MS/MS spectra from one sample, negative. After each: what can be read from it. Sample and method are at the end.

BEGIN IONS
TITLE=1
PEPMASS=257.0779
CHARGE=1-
124.0404 100 C6H6NO2-
214.0722 71 C9H12NO5-
121.0292 64 C7H5O2-
59.0136 60 C2H3O2-
123.0341 27
87.0086 24 C3H3O3-
122.0327 23
221.0589 21
97.0656 15 C6H9O-
108.9016 12
72.9929 11 C2HO3-
89.0242 9 C3H5O3-
97.9001 8
80.9168 8
88.0404 8 C3H6NO2-
END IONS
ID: Likely formula C10H14N2O6 ([M-H]-, ion C10H13N2O6-). Retention time: 298 s. Collision energy 40.
Chance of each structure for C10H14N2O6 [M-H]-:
0.20 5-Hydroxymethyl-deoxyuridine, O=c1[nH]c(=O)n(C2CC(O)C(CO)O2)cc1CO
0.09 5-Methyluridine, Cc1cn(C2OC(CO)C(O)C2O)c(=O)[nH]c1=O
0.04 1-Methylpseudouridine, Cn1cc(C2OC(CO)C(O)C2O)c(=O)[nH]c1=O
0.03 O=c1ccn(C2OC(CO)C(O)C2CO)c(=O)[nH]1
0.64 none of these

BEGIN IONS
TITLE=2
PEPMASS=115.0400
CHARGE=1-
97.0293 100 C5H5O2-
69.0346 76 C4H5O-
71.0140 15 C3H3O2-
115.0403 8 precursor
73.0295 6 C3H5O2-
59.0134 5 C2H3O2-
78.0982 4
62.0676 4
END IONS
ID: Ion formula C5H7O3-; adduct and structure open. Retention time: 302 s. Collision energy 40.

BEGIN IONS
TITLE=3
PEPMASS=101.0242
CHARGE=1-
73.0294 100 C3H5O2-
101.0244 91 precursor
59.0136 64 C2H3O2-
60.0171 34
57.0344 22 C3H5O-
73.9962 12
66.0668 11
END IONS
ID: Ion formula C4H5O3-; adduct and structure open. Retention time: 304 s. Collision energy 40.

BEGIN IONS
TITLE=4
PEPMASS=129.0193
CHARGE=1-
73.0294 100 C3H5O2-
85.0294 88 C4H5O2-
129.0194 48 precursor
101.0242 36 C4H5O3-
111.0085 19 C5H3O3-
59.0135 17 C2H3O2-
57.0344 15 C3H5O-
71.0139 11 C3H3O2-
83.0139 10 C4H3O2-
83.9520 6
END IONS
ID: Ion formula C5H5O4-; adduct and structure open. Retention time: 306 s. Collision energy 40.

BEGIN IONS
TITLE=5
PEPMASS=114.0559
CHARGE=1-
114.0559 100 precursor
84.0454 4 C4H6NO-
66.0346 4 C4H4N-
97.0296 2 C5H5O2-
69.0346 2 C4H5O-
87.0087 1
83.0407 1
71.0133 1 C3H3O2-
65.0778 1
END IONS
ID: Likely formula C5H9NO2 ([M-H]-, ion C5H8NO2-). Retention time: 310 s. Collision energy 40.

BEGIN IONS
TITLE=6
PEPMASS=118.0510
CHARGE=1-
59.0136 100 C2H3O2-
74.0247 21 C2H4NO2-
72.0091 19 C2H2NO2-
118.0509 13 precursor
END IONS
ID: Likely formula C4H9NO3 ([M-H]-, ion C4H8NO3-). Class: Carboxylic acids and derivatives. Retention time: 310 s. Collision energy 40.
Chance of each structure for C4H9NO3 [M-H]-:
0.44 threonine, CC(O)C(N)C(=O)O
0.09 N-hydroxy-N-(2-hydroxyethyl)acetamide, CC(=O)N(O)CCO
0.08 .gamma.-Amino-.beta.-hydroxybutyric acid, NCC(O)CC(=O)O
0.08 N-ethoxy-N-hydroxyacetamide, CCON(O)C(C)=O
0.05 N-hydroxy-N-(1-hydroxyethyl)acetamide, CC(=O)N(O)C(C)O
0.26 none of these

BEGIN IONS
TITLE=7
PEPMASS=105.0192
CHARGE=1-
59.0136 100 C2H3O2-
105.0191 38 precursor
72.9931 15 C2HO3-
75.0086 11 C2H3O3-
88.0938 8
50.0285 7
END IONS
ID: Ion formula C3H5O4-; adduct and structure open. Retention time: 310 s. Collision energy 40.

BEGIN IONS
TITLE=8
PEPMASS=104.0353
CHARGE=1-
74.0247 100 C2H4NO2-
104.0352 76 precursor
72.0090 74 C2H2NO2-
94.1061 4
END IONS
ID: Likely formula C3H7NO3 ([M-H]-, ion C3H6NO3-). Retention time: 310 s. Collision energy 40.
Chance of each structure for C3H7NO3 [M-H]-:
0.48 SERINE, NC(CO)C(=O)O
0.11 2,3-dihydroxypropanamide, NC(=O)C(O)CO
0.41 none of these

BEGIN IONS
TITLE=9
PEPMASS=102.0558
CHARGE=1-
102.0559 100 precursor
84.0456 10 C4H6NO-
59.0135 6 C2H3O2-
76.9447 4
END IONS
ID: Ion formula C4H8NO2-; adduct and structure open. Retention time: 312 s. Collision energy 40.

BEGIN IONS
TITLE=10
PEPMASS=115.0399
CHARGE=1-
97.0294 100 C5H5O2-
71.0137 74 C3H3O2-
69.0346 63 C4H5O-
72.0091 52
115.0399 43 precursor
71.0503 29 C4H7O-
59.0135 25 C2H3O2-
71.0251 15
70.0943 11
87.0448 10 C4H7O2-
END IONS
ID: Ion formula C5H7O3-; adduct and structure open. Retention time: 314 s. Collision energy 40.

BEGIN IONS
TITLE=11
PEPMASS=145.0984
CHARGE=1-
145.0980 100 precursor
101.0606 61 C5H9O2-
72.9930 56
73.0294 36 C3H5O2-
59.0136 27 C2H3O2-
99.0815 7
87.0084 7
71.0137 6 C3H3O2-
83.0503 6 C5H7O-
57.0341 3 C3H5O-
138.1751 3
71.0501 3 C4H7O-
54.8956 3
61.0228 2
END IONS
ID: Ion formula C6H13N2O2-; adduct and structure open. Retention time: 314 s. Collision energy 40.

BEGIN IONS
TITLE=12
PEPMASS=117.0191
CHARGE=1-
73.0294 100 C3H5O2-
59.0136 42 C2H3O2-
117.0190 28 precursor
71.0138 23 C3H3O2-
72.0090 14
99.9256 13
74.0247 12
71.0500 12
END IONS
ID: Ion formula C4H5O4-; adduct and structure open. Retention time: 316 s. Collision energy 40.

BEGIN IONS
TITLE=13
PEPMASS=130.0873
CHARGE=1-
130.0872 100 precursor
73.0295 1 C3H5O2-
85.0660 1 C5H9O-
77.9244 1
64.9138 1
END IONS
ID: Ion formula C6H12NO2-; adduct and structure open. Retention time: 320 s. Collision energy 40.

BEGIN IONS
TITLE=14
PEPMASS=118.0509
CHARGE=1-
59.0136 100 C2H3O2-
74.0247 21 C2H4NO2-
72.0090 16 C2H2NO2-
118.0507 13 precursor
71.0139 2
END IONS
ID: Likely formula C4H9NO3 ([M-H]-, ion C4H8NO3-). Class: Carboxylic acids and derivatives. Retention time: 322 s. Collision energy 40.
Chance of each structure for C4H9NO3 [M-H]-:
0.44 threonine, CC(O)C(N)C(=O)O
0.09 N-hydroxy-N-(2-hydroxyethyl)acetamide, CC(=O)N(O)CCO
0.08 .gamma.-Amino-.beta.-hydroxybutyric acid, NCC(O)CC(=O)O
0.08 N-ethoxy-N-hydroxyacetamide, CCON(O)C(C)=O
0.05 N-hydroxy-N-(1-hydroxyethyl)acetamide, CC(=O)N(O)C(C)O
0.26 none of these

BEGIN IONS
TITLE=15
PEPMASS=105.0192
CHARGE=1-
59.0136 100 C2H3O2-
105.0191 34 precursor
75.0085 13 C2H3O3-
72.9929 9 C2HO3-
END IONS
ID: Ion formula C3H5O4-; adduct and structure open. Retention time: 322 s. Collision energy 40.

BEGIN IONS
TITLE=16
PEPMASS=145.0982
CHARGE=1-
145.0980 100 precursor
59.0136 27 C2H3O2-
72.9930 27
73.0294 23 C3H5O2-
101.0605 13 C5H9O2-
71.0138 9 C3H3O2-
87.0085 8
99.0086 5
127.0038 4
83.0504 4 C5H7O-
127.0396 4
71.0501 4 C4H7O-
101.0238 3
83.0135 3
99.0812 3
101.0723 3 C4H9N2O-
142.9498 3
57.0342 2 C3H5O-
51.0472 2
END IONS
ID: Ion formula C6H13N2O2-; adduct and structure open. Retention time: 326 s. Collision energy 40.

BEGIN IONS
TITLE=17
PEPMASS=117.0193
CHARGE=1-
73.0295 100 C3H5O2-
117.0198 34 precursor
59.0136 30 C2H3O2-
71.0140 27 C3H3O2-
74.0247 24
72.0092 16
71.0506 12
99.9258 11
98.0814 8
57.0444 7
58.9115 7
END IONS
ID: Ion formula C4H5O4-; adduct and structure open. Retention time: 328 s. Collision energy 40.

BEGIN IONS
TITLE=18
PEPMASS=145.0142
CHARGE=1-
73.0294 100 C3H5O2-
59.0136 90 C2H3O2-
72.9931 67 C2HO3-
101.0607 34
127.0037 33 C5H3O4-
83.0138 25 C4H3O2-
87.0087 23 C3H3O3-
127.0398 21
71.0138 20 C3H3O2-
83.0501 17
99.0816 15
99.0085 13 C4H3O3-
145.0148 12 precursor
57.0343 11 C3H5O-
101.0249 10 C4H5O3-
68.0703 8
85.0295 8
61.9612 7
END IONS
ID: Ion formula C5H5O5-; adduct and structure open. Retention time: 328 s. Collision energy 40.

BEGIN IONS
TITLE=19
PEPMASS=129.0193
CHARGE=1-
73.0294 100 C3H5O2-
129.0193 35 precursor
101.0242 26 C4H5O3-
85.0296 20 C4H5O2-
111.0088 17 C5H3O3-
57.0343 16 C3H5O-
59.0136 15 C2H3O2-
71.0138 15 C3H3O2-
83.0136 8 C4H3O2-
87.0086 7 C3H3O3-
119.0803 6
68.9980 5 C3HO2-
94.1187 5
END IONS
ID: Ion formula C5H5O4-; adduct and structure open. Retention time: 329 s. Collision energy 40.

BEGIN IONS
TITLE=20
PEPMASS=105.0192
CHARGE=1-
59.0137 100 C2H3O2-
105.0191 35 precursor
72.9929 13 C2HO3-
75.0084 12 C2H3O3-
103.1373 8
74.0835 7
END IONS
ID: Ion formula C3H5O4-; adduct and structure open. Retention time: 334 s. Collision energy 40.

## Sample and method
Organism listed for the study: Homo sapiens
MS platform: Thermo Q Exactive Plus Orbitrap
Preparation in this study: CD163 magnetic bead isolation of myeloid cells, dried, reconstituted in 50% acetonitrile; HILIC XBridge Amide column, Q Exactive Plus, positive/negative polarity switching, m/z 70-850.
This injection: material: Brain; chromatography: HILIC; Water''s Xbridge amide (100 x 3mm, 3.5 um)
Project: Title: Myeloid cell-derived creatine in the hypoxic niche promotes glioblastoma growth
